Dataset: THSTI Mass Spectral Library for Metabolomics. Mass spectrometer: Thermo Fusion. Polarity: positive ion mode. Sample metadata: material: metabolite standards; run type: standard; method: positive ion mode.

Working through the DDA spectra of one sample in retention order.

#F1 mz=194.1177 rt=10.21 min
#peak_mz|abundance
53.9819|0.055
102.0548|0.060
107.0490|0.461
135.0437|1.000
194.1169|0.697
The ion is C11H16NO2+.
Annotated peaks: 194.1169: C11H16NO2+ (precursor); 135.0437: C8H7O2+ (C3H9N lost); 107.0490: C7H7O+ (C4H9NO lost); 102.0548: C4H8NO2+ (C7H8 lost)

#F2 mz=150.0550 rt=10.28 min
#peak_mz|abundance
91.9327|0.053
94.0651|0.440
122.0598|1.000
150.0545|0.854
C8H8NO2+; most likely C8H7NO2 as [M+H]+. No structure assigned.
Candidates for C8H7NO2 [M+H]+, with the chance of each: 6,7-dihydro-5H-indole-2,4-dione, O=C1C=C2C(=O)CCCC2=N1 (0.10); 2-methylpyridine-3,5-dicarbaldehyde, Cc1ncc(C=O)cc1C=O (0.06); 6,7-dihydro-1H-indole-2,3-dione, O=C1NC2=C(C=CCC2)C1=O (0.05); something else (0.79)
Annotated peaks: 150.0545: C8H8NO2+ (precursor); 122.0598: C7H8NO+ (CO lost); 94.0651: C6H8N+ (C2O2 lost)

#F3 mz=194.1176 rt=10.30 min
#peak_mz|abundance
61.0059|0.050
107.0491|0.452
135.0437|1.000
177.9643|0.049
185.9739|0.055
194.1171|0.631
The ion is C11H16NO2+.
Annotated peaks: 194.1171: C11H16NO2+ (precursor); 135.0437: C8H7O2+ (C3H9N lost); 107.0491: C7H7O+ (C4H9NO lost)

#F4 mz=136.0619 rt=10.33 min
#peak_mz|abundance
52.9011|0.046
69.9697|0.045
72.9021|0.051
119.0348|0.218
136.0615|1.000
The ion is C5H6N5+.
Annotated peaks: 136.0615: C5H6N5+ (precursor); 119.0348: C5H3N4+ (NH3 lost)

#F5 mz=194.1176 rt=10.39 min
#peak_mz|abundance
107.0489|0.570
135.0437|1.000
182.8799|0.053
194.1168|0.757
The ion is C11H16NO2+.
Annotated peaks: 194.1168: C11H16NO2+ (precursor); 135.0437: C8H7O2+ (C3H9N lost); 107.0489: C7H7O+ (C4H9NO lost)

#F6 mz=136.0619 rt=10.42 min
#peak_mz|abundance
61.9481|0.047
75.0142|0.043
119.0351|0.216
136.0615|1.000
The ion is C5H6N5+.
Annotated peaks: 136.0615: C5H6N5+ (precursor); 119.0351: C5H3N4+ (NH3 lost)

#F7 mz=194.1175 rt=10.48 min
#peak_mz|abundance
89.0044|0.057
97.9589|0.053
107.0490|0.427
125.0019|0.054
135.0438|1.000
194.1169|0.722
The ion is C11H16NO2+.
Annotated peaks: 194.1169: C11H16NO2+ (precursor); 135.0438: C8H7O2+ (C3H9N lost); 107.0490: C7H7O+ (C4H9NO lost)

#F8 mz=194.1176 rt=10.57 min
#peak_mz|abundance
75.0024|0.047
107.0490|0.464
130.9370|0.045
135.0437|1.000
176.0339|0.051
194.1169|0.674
The ion is C11H16NO2+.
Annotated peaks: 194.1169: C11H16NO2+ (precursor); 135.0437: C8H7O2+ (C3H9N lost); 107.0490: C7H7O+ (C4H9NO lost)
